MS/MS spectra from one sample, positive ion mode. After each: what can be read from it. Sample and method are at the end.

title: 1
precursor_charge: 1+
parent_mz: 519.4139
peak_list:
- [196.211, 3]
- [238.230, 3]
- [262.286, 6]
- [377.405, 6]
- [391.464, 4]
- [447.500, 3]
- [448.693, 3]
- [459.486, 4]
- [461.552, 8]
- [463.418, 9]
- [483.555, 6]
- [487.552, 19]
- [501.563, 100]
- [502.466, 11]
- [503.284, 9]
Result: Unassigned. Elutes at 48.7 min.

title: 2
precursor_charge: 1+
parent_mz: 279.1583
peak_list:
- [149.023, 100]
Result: [M+H]+ of C16H22O4. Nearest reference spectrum Dibutyl phthalate, CCCCOC(=O)c1ccccc1C(=O)OCCCC; the fit is partial, so an isomer is as likely. Elutes at 48.9 min.
Peaks: 149.023 = C8H5O3+

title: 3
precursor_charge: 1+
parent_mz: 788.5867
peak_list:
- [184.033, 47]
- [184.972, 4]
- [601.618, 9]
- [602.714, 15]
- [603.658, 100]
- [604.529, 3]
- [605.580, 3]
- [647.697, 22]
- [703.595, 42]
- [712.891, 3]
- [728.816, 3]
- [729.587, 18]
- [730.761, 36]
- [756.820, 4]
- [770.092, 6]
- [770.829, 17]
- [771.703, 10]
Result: No confident match or formula. Elutes at 49.0 min.

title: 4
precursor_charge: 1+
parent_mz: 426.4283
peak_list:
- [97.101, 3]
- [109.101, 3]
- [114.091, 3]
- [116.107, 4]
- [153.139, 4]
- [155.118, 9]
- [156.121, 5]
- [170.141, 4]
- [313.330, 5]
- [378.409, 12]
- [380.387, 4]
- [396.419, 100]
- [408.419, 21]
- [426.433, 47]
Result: Likely formula C27H55NO2 ([M+H]+, ion C27H56NO2+). Elutes at 49.2 min.
Peaks: 116.107 = C6H14NO+; 378.409 = C26H52N+ loss of CH4O2; 380.387 = C25H50NO+ loss of C2H6O; 396.419 = C26H54NO+ loss of CH2O; 408.419 = C27H54NO+ loss of H2O; 426.433 = C27H56NO2+ precursor

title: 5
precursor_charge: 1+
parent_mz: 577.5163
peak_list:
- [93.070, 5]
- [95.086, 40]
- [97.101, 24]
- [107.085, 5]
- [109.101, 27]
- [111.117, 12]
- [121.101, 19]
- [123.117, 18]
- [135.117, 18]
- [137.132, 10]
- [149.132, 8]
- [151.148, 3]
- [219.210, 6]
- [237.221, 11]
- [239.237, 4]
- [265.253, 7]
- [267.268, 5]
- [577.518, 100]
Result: Composition C37H69O4+; not identified further. Elutes at 49.5 min.
Peaks: 93.070 = C7H9+; 95.086 = C7H11+; 97.101 = C7H13+; 107.085 = C8H11+; 109.101 = C8H13+; 111.117 = C8H15+; 121.101 = C9H13+; 123.117 = C9H15+; 135.117 = C10H15+; 137.132 = C10H17+; 149.132 = C11H17+; 151.148 = C11H19+; 219.210 = C16H27+; 237.221 = C16H29O+; 239.237 = C16H31O+; 265.253 = C18H33O+; 267.268 = C18H35O+; 577.518 = C37H69O4+ precursor

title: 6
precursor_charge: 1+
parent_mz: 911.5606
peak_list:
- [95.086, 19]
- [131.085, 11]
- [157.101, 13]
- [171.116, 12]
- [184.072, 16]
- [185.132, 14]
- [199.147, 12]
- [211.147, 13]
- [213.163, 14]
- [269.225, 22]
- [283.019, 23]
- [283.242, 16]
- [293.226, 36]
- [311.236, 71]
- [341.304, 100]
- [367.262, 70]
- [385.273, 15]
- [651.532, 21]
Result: Likely formula C49H83O13P ([M+H]+, ion C49H84O13P+). Elutes at 49.8 min.
Peaks: 95.086 = C7H11+; 131.085 = C10H11+; 157.101 = C12H13+; 171.116 = C13H15+; 185.132 = C14H17+; 199.147 = C15H19+; 213.163 = C16H21+; 269.225 = C20H29+; 283.242 = C21H31+; 341.304 = C21H41O3+

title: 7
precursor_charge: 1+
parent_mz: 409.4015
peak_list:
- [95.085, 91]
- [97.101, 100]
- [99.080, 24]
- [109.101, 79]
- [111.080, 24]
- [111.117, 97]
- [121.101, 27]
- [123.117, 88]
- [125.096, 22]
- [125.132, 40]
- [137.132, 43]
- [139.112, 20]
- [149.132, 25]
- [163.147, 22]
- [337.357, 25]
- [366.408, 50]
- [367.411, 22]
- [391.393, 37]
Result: Likely formula C27H52O2 ([M+H]+, ion C27H53O2+). Elutes at 49.9 min.
Peaks: 95.085 = C7H11+; 97.101 = C7H13+; 99.080 = C6H11O+; 109.101 = C8H13+; 111.080 = C7H11O+; 111.117 = C8H15+; 121.101 = C9H13+; 123.117 = C9H15+; 125.096 = C8H13O+; 125.132 = C9H17+; 137.132 = C10H17+; 139.112 = C9H15O+; 149.132 = C11H17+; 163.147 = C12H19+; 391.393 = C27H51O+ loss of H2O

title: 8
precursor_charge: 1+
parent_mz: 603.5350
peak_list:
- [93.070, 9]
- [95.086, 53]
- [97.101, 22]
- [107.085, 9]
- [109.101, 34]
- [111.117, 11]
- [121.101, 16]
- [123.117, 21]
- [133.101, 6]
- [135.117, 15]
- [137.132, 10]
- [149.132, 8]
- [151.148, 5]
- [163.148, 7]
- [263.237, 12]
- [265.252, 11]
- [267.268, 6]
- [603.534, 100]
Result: Likely formula C39H72O5 ([M+H-H2O]+, ion C39H71O4+). Likely class: Glycerolipids. Elutes at 50.3 min.
Peaks: 93.070 = C7H9+; 95.086 = C7H11+; 97.101 = C7H13+; 107.085 = C8H11+; 109.101 = C8H13+; 111.117 = C8H15+; 121.101 = C9H13+; 123.117 = C9H15+; 133.101 = C10H13+; 135.117 = C10H15+; 137.132 = C10H17+; 149.132 = C11H17+; 151.148 = C11H19+; 163.148 = C12H19+; 263.237 = C18H31O+; 265.252 = C18H33O+; 267.268 = C18H35O+; 603.534 = C39H71O4+ precursor

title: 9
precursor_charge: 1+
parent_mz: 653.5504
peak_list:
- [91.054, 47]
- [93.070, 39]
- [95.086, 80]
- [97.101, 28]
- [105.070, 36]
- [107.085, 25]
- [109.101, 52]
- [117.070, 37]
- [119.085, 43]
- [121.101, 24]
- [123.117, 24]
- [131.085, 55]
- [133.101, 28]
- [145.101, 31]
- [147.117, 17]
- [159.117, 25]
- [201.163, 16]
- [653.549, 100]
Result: Composition C43H73O4+; not identified further. Elutes at 50.6 min.
Peaks: 91.054 = C7H7+; 93.070 = C7H9+; 95.086 = C7H11+; 97.101 = C7H13+; 105.070 = C8H9+; 107.085 = C8H11+; 109.101 = C8H13+; 117.070 = C9H9+; 119.085 = C9H11+; 121.101 = C9H13+; 123.117 = C9H15+; 131.085 = C10H11+; 133.101 = C10H13+; 145.101 = C11H13+; 147.117 = C11H15+; 159.117 = C12H15+; 201.163 = C15H21+; 653.549 = C43H73O4+ precursor

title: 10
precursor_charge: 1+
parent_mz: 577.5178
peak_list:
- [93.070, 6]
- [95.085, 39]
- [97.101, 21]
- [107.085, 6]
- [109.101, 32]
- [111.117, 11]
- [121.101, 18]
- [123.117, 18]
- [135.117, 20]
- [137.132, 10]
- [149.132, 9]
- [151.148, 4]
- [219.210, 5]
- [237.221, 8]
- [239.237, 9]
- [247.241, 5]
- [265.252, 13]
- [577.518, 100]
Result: Composition C37H69O4+; not identified further. Likely class: Glycerolipids. Elutes at 50.9 min.
Peaks: 93.070 = C7H9+; 95.085 = C7H11+; 97.101 = C7H13+; 107.085 = C8H11+; 109.101 = C8H13+; 111.117 = C8H15+; 121.101 = C9H13+; 123.117 = C9H15+; 135.117 = C10H15+; 137.132 = C10H17+; 149.132 = C11H17+; 151.148 = C11H19+; 219.210 = C16H27+; 237.221 = C16H29O+; 239.237 = C16H31O+; 247.241 = C18H31+; 265.252 = C18H33O+; 577.518 = C37H69O4+ precursor

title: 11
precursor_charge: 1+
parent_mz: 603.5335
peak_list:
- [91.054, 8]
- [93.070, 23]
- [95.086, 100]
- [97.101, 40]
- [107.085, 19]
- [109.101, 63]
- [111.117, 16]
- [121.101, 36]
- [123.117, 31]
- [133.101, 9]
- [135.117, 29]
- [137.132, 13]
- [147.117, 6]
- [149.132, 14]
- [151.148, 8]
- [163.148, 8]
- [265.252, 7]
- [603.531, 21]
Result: Likely formula C39H72O5 ([M+H-H2O]+, ion C39H71O4+). Elutes at 51.4 min.
Peaks: 91.054 = C7H7+; 93.070 = C7H9+; 95.086 = C7H11+; 97.101 = C7H13+; 107.085 = C8H11+; 109.101 = C8H13+; 111.117 = C8H15+; 121.101 = C9H13+; 123.117 = C9H15+; 133.101 = C10H13+; 135.117 = C10H15+; 137.132 = C10H17+; 147.117 = C11H15+; 149.132 = C11H17+; 151.148 = C11H19+; 163.148 = C12H19+; 265.252 = C18H33O+; 603.531 = C39H71O4+ precursor

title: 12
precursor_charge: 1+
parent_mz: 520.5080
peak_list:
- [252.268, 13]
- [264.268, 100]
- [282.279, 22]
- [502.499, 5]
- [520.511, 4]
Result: Head-group and chain ions give ceramide: Cer 18:1;O2/16:0, C34H67NO3, [M+H-H2O]+. Elutes at 52.3 min.
Peaks: 252.268 = C17H34N+; 264.268 = C18H34N+; 282.279 = C18H36NO+; 502.499 = C34H64NO+ loss of H2O; 520.511 = C34H66NO2+ precursor

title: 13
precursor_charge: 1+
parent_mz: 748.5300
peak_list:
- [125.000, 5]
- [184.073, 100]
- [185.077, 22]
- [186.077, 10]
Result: Composition C43H75NO7P+; not identified further. Elutes at 53.8 min.
Peaks: 125.000 = C2H6O4P+; 184.073 = C5H15NO4P+

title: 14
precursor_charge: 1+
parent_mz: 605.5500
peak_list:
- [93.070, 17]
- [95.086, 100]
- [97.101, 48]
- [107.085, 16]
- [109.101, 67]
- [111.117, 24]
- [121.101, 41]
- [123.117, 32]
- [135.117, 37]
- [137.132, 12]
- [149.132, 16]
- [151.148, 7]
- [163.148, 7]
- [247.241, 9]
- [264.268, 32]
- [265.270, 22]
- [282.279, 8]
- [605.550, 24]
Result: Likely formula C39H74O5 ([M+H-H2O]+, ion C39H73O4+). Likely class: Glycerolipids. Elutes at 54.7 min.
Peaks: 93.070 = C7H9+; 95.086 = C7H11+; 97.101 = C7H13+; 107.085 = C8H11+; 109.101 = C8H13+; 111.117 = C8H15+; 121.101 = C9H13+; 123.117 = C9H15+; 135.117 = C10H15+; 137.132 = C10H17+; 149.132 = C11H17+; 151.148 = C11H19+; 163.148 = C12H19+; 247.241 = C18H31+; 605.550 = C39H73O4+ precursor

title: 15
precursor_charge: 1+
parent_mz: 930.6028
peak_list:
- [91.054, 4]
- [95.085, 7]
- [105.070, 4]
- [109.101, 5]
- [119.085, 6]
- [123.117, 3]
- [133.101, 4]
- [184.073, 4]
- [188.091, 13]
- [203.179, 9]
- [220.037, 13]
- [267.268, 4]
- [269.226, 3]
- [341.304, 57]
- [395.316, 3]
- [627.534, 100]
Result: Likely formula C49H88NO13P ([M+H]+, ion C49H89NO13P+). Likely class: Glycerophospholipids. Elutes at 55.1 min.
Peaks: 91.054 = C7H7+; 95.085 = C7H11+; 105.070 = C8H9+; 109.101 = C8H13+; 119.085 = C9H11+; 133.101 = C10H13+; 184.073 = C5H15NO4P+; 188.091 = C8H14NO4+; 203.179 = C15H23+; 220.037 = C7H11NO5P+; 341.304 = C21H41O3+; 627.534 = C41H71O4+
Possible structures for C49H88NO13P [M+H]+ (probability): CCCCCC=CCC=CCC=CCC=CCCCC(=O)OC(COC(=O)CCCCCCCCCCCCCCCCC)COP(=O)(O)OCCNCC1(O)OCC(O)C(O)C1O (0.48); none of these (0.52)

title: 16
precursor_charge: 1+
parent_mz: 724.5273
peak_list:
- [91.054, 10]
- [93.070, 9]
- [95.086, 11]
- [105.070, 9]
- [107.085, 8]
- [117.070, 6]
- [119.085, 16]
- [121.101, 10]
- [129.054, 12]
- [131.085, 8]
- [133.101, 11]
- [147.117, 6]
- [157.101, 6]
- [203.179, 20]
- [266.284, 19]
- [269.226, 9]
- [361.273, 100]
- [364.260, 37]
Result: Composition C41H75NO7P+; not identified further. Elutes at 55.2 min.
Peaks: 91.054 = C7H7+; 93.070 = C7H9+; 95.086 = C7H11+; 105.070 = C8H9+; 107.085 = C8H11+; 117.070 = C9H9+; 119.085 = C9H11+; 121.101 = C9H13+; 129.054 = C6H9O3+; 131.085 = C10H11+; 133.101 = C10H13+; 147.117 = C11H15+; 157.101 = C12H13+; 203.179 = C15H23+; 266.284 = C18H36N+; 269.226 = C20H29+; 361.273 = C23H37O3+

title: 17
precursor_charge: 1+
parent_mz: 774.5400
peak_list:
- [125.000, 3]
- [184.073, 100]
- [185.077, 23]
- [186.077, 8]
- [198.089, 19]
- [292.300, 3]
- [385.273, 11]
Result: Composition C45H77NO7P+; not identified further. Elutes at 55.6 min.
Peaks: 184.073 = C5H15NO4P+; 198.089 = C6H17NO4P+

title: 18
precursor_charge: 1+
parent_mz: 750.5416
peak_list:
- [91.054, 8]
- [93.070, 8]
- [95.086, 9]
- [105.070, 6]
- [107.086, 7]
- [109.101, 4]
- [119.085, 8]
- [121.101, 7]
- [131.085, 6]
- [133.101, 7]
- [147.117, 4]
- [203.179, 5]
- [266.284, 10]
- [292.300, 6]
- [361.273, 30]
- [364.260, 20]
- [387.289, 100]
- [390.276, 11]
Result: Composition C43H77NO7P+; not identified further. Elutes at 55.8 min.
Peaks: 91.054 = C7H7+; 93.070 = C7H9+; 95.086 = C7H11+; 105.070 = C8H9+; 107.086 = C8H11+; 109.101 = C8H13+; 119.085 = C9H11+; 121.101 = C9H13+; 131.085 = C10H11+; 133.101 = C10H13+; 147.117 = C11H15+; 203.179 = C15H23+; 266.284 = C18H36N+; 292.300 = C20H38N+; 361.273 = C23H37O3+; 387.289 = C25H39O3+

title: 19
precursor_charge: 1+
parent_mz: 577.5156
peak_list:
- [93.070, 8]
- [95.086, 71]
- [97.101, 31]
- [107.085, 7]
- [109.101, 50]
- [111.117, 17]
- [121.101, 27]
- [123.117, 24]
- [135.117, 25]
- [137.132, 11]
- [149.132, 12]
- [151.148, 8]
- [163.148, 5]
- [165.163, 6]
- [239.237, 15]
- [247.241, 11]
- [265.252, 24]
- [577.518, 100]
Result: Composition C37H69O4+; not identified further. Elutes at 56.0 min.
Peaks: 93.070 = C7H9+; 95.086 = C7H11+; 97.101 = C7H13+; 107.085 = C8H11+; 109.101 = C8H13+; 111.117 = C8H15+; 121.101 = C9H13+; 123.117 = C9H15+; 135.117 = C10H15+; 137.132 = C10H17+; 149.132 = C11H17+; 151.148 = C11H19+; 163.148 = C12H19+; 165.163 = C12H21+; 239.237 = C16H31O+; 247.241 = C18H31+; 265.252 = C18H33O+; 577.518 = C37H69O4+ precursor

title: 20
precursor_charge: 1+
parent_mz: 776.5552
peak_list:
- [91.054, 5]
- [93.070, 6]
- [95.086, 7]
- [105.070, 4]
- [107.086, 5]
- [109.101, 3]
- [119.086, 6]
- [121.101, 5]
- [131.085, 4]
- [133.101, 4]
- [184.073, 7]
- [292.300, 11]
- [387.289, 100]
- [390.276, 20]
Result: Composition C45H79NO7P+; not identified further. Elutes at 56.1 min.
Peaks: 91.054 = C7H7+; 93.070 = C7H9+; 95.086 = C7H11+; 107.086 = C8H11+; 119.086 = C9H11+; 121.101 = C9H13+; 131.085 = C10H11+; 133.101 = C10H13+; 184.073 = C5H15NO4P+; 292.300 = C20H38N+; 387.289 = C25H39O3+

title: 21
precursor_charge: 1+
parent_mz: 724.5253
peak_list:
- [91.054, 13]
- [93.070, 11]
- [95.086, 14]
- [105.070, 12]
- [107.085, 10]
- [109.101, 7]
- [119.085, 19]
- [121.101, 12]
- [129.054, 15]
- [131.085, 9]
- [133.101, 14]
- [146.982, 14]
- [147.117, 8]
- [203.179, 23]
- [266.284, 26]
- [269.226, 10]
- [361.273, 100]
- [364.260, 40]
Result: Composition C41H75NO7P+; not identified further. Likely class: Glycerophospholipids. Elutes at 56.3 min.
Peaks: 91.054 = C7H7+; 93.070 = C7H9+; 95.086 = C7H11+; 105.070 = C8H9+; 107.085 = C8H11+; 109.101 = C8H13+; 119.085 = C9H11+; 121.101 = C9H13+; 129.054 = C6H9O3+; 131.085 = C10H11+; 133.101 = C10H13+; 147.117 = C11H15+; 203.179 = C15H23+; 266.284 = C18H36N+; 269.226 = C20H29+; 361.273 = C23H37O3+

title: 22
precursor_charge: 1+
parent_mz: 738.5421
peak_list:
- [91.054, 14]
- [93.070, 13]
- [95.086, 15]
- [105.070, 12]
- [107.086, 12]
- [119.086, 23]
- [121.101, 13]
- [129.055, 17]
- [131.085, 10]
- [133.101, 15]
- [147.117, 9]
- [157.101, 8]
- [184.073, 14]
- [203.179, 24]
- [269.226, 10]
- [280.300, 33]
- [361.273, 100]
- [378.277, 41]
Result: Composition C42H77NO7P+; not identified further. Elutes at 56.5 min.
Peaks: 91.054 = C7H7+; 93.070 = C7H9+; 95.086 = C7H11+; 105.070 = C8H9+; 107.086 = C8H11+; 119.086 = C9H11+; 121.101 = C9H13+; 129.055 = C6H9O3+; 131.085 = C10H11+; 133.101 = C10H13+; 147.117 = C11H15+; 157.101 = C12H13+; 184.073 = C5H15NO4P+; 203.179 = C15H23+; 269.226 = C20H29+; 280.300 = C19H38N+; 361.273 = C23H37O3+

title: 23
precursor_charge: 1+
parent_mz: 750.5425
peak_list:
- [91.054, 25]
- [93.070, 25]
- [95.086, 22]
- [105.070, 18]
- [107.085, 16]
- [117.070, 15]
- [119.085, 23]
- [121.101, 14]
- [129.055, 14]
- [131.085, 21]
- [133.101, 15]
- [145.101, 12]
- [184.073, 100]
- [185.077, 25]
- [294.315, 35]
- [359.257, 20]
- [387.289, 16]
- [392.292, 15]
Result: Composition C43H77NO7P+; not identified further. Elutes at 56.9 min.
Peaks: 91.054 = C7H7+; 93.070 = C7H9+; 95.086 = C7H11+; 105.070 = C8H9+; 107.085 = C8H11+; 117.070 = C9H9+; 119.085 = C9H11+; 121.101 = C9H13+; 129.055 = C6H9O3+; 131.085 = C10H11+; 133.101 = C10H13+; 145.101 = C11H13+; 184.073 = C5H15NO4P+; 294.315 = C20H40N+; 359.257 = C23H35O3+; 387.289 = C25H39O3+

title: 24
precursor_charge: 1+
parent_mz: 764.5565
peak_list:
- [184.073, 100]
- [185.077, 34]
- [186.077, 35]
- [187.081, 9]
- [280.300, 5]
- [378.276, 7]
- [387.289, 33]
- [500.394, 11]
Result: Lipid: PC O-36:6 (C44H78NO7P, [M+H]+). Elutes at 57.1 min.
Peaks: 184.073 = C5H15NO4P+; 186.077 = C8H12NO4+; 280.300 = C19H38N+; 387.289 = C25H39O3+

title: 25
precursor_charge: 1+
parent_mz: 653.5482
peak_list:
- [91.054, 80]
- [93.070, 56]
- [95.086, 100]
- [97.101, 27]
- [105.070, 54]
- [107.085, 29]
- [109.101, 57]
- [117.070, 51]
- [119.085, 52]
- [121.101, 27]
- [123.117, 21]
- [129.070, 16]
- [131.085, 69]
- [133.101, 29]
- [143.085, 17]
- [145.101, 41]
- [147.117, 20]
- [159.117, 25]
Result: Composition C43H73O4+; not identified further. Elutes at 57.1 min.
Peaks: 91.054 = C7H7+; 93.070 = C7H9+; 95.086 = C7H11+; 97.101 = C7H13+; 105.070 = C8H9+; 107.085 = C8H11+; 109.101 = C8H13+; 117.070 = C9H9+; 119.085 = C9H11+; 121.101 = C9H13+; 123.117 = C9H15+; 129.070 = C10H9+; 131.085 = C10H11+; 133.101 = C10H13+; 143.085 = C11H11+; 145.101 = C11H13+; 147.117 = C11H15+; 159.117 = C12H15+

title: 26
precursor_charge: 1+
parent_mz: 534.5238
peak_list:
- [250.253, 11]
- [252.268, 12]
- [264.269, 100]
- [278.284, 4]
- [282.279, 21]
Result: Lipid: Cer 18:1;O2/17:0 (C35H69NO3, [M+H-H2O]+). Elutes at 57.2 min.
Peaks: 250.253 = C17H32N+; 252.268 = C17H34N+; 264.269 = C18H34N+; 282.279 = C18H36NO+

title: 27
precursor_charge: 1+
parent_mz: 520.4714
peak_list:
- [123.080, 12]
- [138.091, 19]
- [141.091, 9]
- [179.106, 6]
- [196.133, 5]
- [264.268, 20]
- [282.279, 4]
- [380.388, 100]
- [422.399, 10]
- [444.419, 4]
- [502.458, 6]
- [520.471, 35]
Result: Ion formula probably C33H62NO3+. Elutes at 57.3 min.
Peaks: 123.080 = C8H11O+; 138.091 = C8H12NO+; 141.091 = C8H13O2+; 179.106 = C11H15O2+; 196.133 = C11H18NO2+; 264.268 = C18H34N+; 380.388 = C25H50NO+; 422.399 = C27H52NO2+ loss of C6H10O; 502.458 = C33H60NO2+ loss of H2O; 520.471 = C33H62NO3+ precursor

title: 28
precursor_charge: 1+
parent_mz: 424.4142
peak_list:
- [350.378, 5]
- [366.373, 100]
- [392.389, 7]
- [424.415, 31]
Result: Composition C27H54NO2+; not identified further. Elutes at 57.4 min.
Peaks: 350.378 = C24H48N+ loss of C3H6O2; 366.373 = C24H48NO+ loss of C3H6O; 392.389 = C26H50NO+ loss of CH4O; 424.415 = C27H54NO2+ precursor
Possible structures for C27H54NO2 [M]+ (probability): C=CC[N+](CCCCCCCCC=CCCCCCCCC)(CC(C)O)CC(C)O (0.30); none of these (0.70)

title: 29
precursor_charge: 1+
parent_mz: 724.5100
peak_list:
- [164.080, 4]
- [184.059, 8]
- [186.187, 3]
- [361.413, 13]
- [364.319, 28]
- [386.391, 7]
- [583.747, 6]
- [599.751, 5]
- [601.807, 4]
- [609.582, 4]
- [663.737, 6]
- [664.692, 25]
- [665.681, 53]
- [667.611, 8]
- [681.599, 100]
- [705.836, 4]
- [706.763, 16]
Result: No confident match or formula. Elutes at 58.4 min.

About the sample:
Sample origin: Homo sapiens
Acquired on: LTQ Orbitrap Velos
Preparation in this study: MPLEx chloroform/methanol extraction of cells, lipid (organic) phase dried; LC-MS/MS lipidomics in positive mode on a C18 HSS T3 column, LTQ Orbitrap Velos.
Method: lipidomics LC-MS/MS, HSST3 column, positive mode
Time: 24 h
Material: primary lung fibroblasts
Treatment: mock infection (control)
Title: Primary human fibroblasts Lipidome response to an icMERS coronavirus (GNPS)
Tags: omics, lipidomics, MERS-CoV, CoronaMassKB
